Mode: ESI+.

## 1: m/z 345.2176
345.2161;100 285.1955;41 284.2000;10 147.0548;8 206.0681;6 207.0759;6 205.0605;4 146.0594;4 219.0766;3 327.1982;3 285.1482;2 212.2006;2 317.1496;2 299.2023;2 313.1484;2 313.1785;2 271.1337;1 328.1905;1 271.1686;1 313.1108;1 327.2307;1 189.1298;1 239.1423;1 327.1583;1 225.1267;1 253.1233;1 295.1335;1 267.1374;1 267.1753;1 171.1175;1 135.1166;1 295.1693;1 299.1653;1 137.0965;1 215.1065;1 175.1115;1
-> Level 4: C20H28N2O3 | [M+H]+. RT = 482 s.
Fragment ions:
  146.0594 C9H8NO+
  147.0548 C8H7N2O+
  205.0605 C10H9N2O3+
  206.0681 C10H10N2O3+•
  207.0759 C10H11N2O3+
  284.2000 C19H26NO+ (loss of CH3NO2)
  285.1482 C18H21O3+ (loss of C2H8N2)
  285.1955 C18H25N2O+ (loss of C2H4O2)
  345.2161 precursor

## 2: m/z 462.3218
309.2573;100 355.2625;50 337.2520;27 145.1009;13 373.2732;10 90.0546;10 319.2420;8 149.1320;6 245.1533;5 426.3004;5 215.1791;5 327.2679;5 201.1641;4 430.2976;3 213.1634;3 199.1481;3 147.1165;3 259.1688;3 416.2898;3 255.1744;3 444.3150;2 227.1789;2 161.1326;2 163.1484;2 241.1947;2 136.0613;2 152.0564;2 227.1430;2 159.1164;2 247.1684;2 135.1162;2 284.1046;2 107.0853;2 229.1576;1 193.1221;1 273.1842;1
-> Composition C27H44NO5+; not identified further. Likely class: Steroids and steroid derivatives. (p = 0.96). RT = 491 s.
Fragment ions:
  90.0546 C3H8NO2+
  145.1009 C11H13+
  149.1320 C11H17+
  215.1791 C16H23+
  245.1533 C16H21O2+
  309.2573 C23H33+
  327.2679 C23H35O+
  337.2520 C24H33O+
  355.2625 C24H35O2+
  373.2732 C24H37O3+ (loss of C3H7NO2)

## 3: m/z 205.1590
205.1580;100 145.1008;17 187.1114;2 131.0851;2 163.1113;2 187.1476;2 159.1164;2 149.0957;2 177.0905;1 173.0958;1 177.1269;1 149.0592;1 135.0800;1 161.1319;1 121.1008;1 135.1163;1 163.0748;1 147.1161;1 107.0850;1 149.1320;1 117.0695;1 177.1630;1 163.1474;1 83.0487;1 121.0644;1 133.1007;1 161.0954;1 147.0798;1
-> Composition C14H21O+; not identified further. (p = 1.00). RT = 534 s.
Fragment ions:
  107.0850 C8H11+ (loss of C6H10O)
  121.1008 C9H13+ (loss of C5H8O)
  131.0851 C10H11+ (loss of C4H10O)
  135.0800 C9H11O+ (loss of C5H10)
  135.1163 C10H15+ (loss of C4H6O)
  145.1008 C11H13+ (loss of C3H8O)
  147.1161 C11H15+ (loss of C3H6O)
  149.0957 C10H13O+ (loss of C4H8)
  159.1164 C12H15+ (loss of C2H6O)
  161.1319 C12H17+ (loss of C2H4O)
  163.1113 C11H15O+ (loss of C3H6)
  177.1269 C12H17O+ (loss of C2H4)
  187.1476 C14H19+ (loss of H2O)
  205.1580 precursor

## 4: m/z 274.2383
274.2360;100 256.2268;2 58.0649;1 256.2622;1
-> Composition C15H32NO3+; not identified further. (p = 0.97). RT = 443 s.
Fragment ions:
  58.0649 C3H8N+
  256.2268 C15H30NO2+ (loss of H2O)
  274.2360 precursor

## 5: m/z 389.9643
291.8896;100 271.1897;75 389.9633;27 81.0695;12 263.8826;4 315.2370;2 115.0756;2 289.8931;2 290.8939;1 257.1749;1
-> Unassigned. RT = 437 s

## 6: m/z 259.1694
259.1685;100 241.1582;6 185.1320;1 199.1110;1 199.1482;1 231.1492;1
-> Composition C17H23O2+; not identified further. (p = 0.99). RT = 511 s.
Fragment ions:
  185.1320 C14H17+ (loss of C3H6O2)
  199.1110 C14H15O+ (loss of C3H8O)
  199.1482 C15H19+ (loss of C2H4O2)
  241.1582 C17H21O+ (loss of H2O)
  259.1685 precursor

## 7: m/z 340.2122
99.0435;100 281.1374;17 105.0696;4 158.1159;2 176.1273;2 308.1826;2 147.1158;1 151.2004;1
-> Unassigned. RT = 449 s

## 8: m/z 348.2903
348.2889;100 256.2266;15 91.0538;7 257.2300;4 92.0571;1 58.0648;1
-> Likely formula C22H38NO2 ([M]+, ion C22H38NO2+). Likely class: Benzene and substituted derivatives. (p = 0.97). RT = 500 s.
Fragment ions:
  91.0538 C7H7+
  256.2266 C15H30NO2+ (loss of C7H8)
  348.2889 precursor
Ranked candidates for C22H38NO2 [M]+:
  0.16 C[N+](C)(CCCCCCCCCCCCC(=O)O)Cc1ccccc1 (in silico)
  0.07 Benzyl-(1-methoxycarbonyl-undecyl)-dimethyl-ammonium, CCCCCCCCCCC(C(=O)OC)[N+](C)(C)Cc1ccccc1
  0.77 none of these

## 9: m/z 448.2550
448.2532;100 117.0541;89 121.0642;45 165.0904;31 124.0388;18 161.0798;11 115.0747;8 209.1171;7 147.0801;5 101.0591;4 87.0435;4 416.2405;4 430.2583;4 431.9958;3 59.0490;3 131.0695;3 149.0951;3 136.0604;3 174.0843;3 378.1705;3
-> Composition C21H38NO9+; not identified further. (p = 0.99). RT = 422 s.
Fragment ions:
  87.0435 C4H7O2+
  101.0591 C5H9O2+
  115.0747 C6H11O2+
  117.0541 C5H9O3+
  121.0642 C8H9O+
  147.0801 C10H11O+
  161.0798 C7H13O4+
  165.0904 C10H13O2+
  209.1171 C12H17O3+
  448.2532 precursor

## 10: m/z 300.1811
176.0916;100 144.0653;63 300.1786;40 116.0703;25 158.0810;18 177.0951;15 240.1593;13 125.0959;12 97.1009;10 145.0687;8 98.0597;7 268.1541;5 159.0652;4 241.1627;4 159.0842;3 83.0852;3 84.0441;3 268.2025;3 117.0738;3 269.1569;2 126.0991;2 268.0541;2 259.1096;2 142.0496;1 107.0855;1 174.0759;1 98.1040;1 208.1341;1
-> Composition C15H26NO5+; not identified further. Likely class: Carboxylic acids and derivatives. (p = 0.99). RT = 438 s.
Fragment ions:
  97.1009 C7H13+
  98.0597 C5H8NO+
  116.0703 C5H10NO2+
  125.0959 C8H13O+
  144.0653 C6H10NO3+
  158.0810 C7H12NO3+
  159.0652 C7H11O4+
  176.0916 C7H14NO4+
  240.1593 C13H22NO3+ (loss of C2H4O2)
  268.1541 C14H22NO4+ (loss of CH4O)
  300.1786 precursor

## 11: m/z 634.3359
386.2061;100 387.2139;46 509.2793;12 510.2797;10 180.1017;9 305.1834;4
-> Unknown. RT = 452 s

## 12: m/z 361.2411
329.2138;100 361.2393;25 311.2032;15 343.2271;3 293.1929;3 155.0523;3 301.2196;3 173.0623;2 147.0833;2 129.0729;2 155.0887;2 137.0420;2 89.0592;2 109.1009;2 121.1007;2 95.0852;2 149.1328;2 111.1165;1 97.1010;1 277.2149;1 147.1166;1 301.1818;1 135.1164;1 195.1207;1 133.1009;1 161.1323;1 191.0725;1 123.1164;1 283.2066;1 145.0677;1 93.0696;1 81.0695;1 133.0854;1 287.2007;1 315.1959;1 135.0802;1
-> Best formula C19H36O4S as [M+H]+; not identified further. RT = 508 s.
Fragment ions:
  311.2032 C18H31O2S+ (loss of CH6O2)
  329.2138 C18H33O3S+ (loss of CH4O)
  361.2393 precursor

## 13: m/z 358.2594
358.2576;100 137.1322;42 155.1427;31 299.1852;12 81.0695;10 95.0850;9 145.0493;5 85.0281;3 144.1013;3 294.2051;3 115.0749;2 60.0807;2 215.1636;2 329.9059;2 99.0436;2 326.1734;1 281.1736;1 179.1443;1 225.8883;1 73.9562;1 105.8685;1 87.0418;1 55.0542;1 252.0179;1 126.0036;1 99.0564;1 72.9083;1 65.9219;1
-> Composition C19H36NO5+; not identified further. (p = 0.99). RT = 441 s.
Fragment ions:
  60.0807 C3H10N+
  81.0695 C6H9+
  85.0281 C4H5O2+
  95.0850 C7H11+
  115.0749 C6H11O2+
  137.1322 C10H17+
  144.1013 C7H14NO2+
  145.0493 C6H9O4+
  155.1427 C10H19O+
  215.1636 C12H23O3+
  294.2051 C17H28NO3+ (loss of C2H8O2)
  358.2576 precursor

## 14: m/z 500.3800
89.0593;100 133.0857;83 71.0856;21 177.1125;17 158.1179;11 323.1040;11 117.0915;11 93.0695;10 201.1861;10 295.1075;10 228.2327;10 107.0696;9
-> Likely formula C24H50O9 ([M+NH4]+, ion C24H54NO9+). (p = 0.97). RT = 517 s.
Fragment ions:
  71.0856 C5H11+
  89.0593 C4H9O2+
  93.0695 C7H9+
  107.0696 C4H11O3+
  117.0915 C6H13O2+
  133.0857 C6H13O3+
  158.1179 C8H16NO2+
Ranked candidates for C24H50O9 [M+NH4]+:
  0.30 CCCCCCCCOCCOCCOCCOCCOCCOCCOCCOCCO
  0.03 CCCCC(CC)COCCOCCOCCOCCOCCOCCOCCOCCO
  0.67 none of these

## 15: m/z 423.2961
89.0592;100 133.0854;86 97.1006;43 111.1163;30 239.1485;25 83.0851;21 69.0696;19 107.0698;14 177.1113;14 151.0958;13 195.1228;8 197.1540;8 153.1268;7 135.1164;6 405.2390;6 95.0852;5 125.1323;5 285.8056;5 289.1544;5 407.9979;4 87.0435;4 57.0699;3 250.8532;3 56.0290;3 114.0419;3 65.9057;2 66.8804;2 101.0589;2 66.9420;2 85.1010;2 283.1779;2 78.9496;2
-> Likely formula C21H42O8 ([M+H]+, ion C21H43O8+). (p = 0.94). RT = 480 s.
Fragment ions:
  69.0696 C5H9+
  83.0851 C6H11+
  89.0592 C4H9O2+
  95.0852 C7H11+
  97.1006 C7H13+
  107.0698 C4H11O3+
  111.1163 C8H15+
  125.1323 C9H17+
  133.0854 C6H13O3+
  135.1164 C10H15+
  151.0958 C6H15O4+
  153.1268 C10H17O+
  177.1113 C8H17O4+
  195.1228 C8H19O5+
  239.1485 C10H23O6+

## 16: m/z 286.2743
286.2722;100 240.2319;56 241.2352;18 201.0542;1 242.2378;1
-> Composition C17H36NO2+; not identified further. (p = 1.00). RT = 492 s.
Fragment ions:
  240.2319 C15H30NO+ (loss of C2H6O)
  286.2722 precursor
Ranked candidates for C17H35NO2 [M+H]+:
  0.05 CCCCCCCCCCCNCCCCCC(=O)O
  0.04 4-methyl-2-(undecylamino)pentanoic acid, CCCCCCCCCCCNC(CC(C)C)C(=O)O
  0.03 CCCCCCCCCCCCCNCCCC(=O)O
  0.88 none of these

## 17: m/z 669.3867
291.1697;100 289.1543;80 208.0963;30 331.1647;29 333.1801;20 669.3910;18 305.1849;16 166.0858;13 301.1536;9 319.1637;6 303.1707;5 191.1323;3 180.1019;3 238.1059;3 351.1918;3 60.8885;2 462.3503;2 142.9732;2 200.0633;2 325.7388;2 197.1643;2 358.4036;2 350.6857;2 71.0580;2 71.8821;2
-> No annotation. RT = 484 s

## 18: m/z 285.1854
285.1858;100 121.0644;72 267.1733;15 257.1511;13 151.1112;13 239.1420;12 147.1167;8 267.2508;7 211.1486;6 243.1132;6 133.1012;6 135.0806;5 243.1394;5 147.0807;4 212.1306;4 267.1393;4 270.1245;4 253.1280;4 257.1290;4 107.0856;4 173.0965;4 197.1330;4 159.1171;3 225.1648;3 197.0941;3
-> Composition C19H25O2+; not identified further. Likely class: Steroids and steroid derivatives. (p = 1.00). RT = 440 s.
Fragment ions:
  107.0856 C8H11+
  121.0644 C8H9O+
  133.1012 C10H13+
  135.0806 C9H11O+
  147.0807 C10H11O+
  147.1167 C11H15+
  151.1112 C10H15O+
  159.1171 C12H15+
  239.1420 C17H19O+ (loss of C2H6O)
  267.1733 C19H23O+ (loss of H2O)
  285.1858 precursor
Ranked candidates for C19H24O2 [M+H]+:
  0.15 Androsta-1,4-Dien-3,17-Dione, CC12C=CC(=O)C=C1CCC1C2CCC2(C)C(=O)CCC12
  0.07 CC12CCC3C(CCC4=CC(=O)C=CC43C)C1CC(=O)C2
  0.78 none of these

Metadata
Source given for the study: environmental samples
Instrument: LTQ Orbitrap Elite
Preparation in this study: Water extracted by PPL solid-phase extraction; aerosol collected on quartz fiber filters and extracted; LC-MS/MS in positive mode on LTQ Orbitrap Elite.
Study design: Coastal water and aerosol were sampled near a polluted river mouth and a reference pier to test whether coastal water pollution transfers to the air in sea spray aerosol. Non-targeted LC-MS/MS profiled dissolved organic matter in water and aerosol extracts from several sites.
Sample: site: Tijuana River; material: seawater or river water; latitude and longitude as deposited: 32.55 N, 117.08 W; setting: river water (Tijuana River); method: LC-MS/MS positive mode, LTQ Orbitrap Elite; extract: PPL solid-phase extraction
Project: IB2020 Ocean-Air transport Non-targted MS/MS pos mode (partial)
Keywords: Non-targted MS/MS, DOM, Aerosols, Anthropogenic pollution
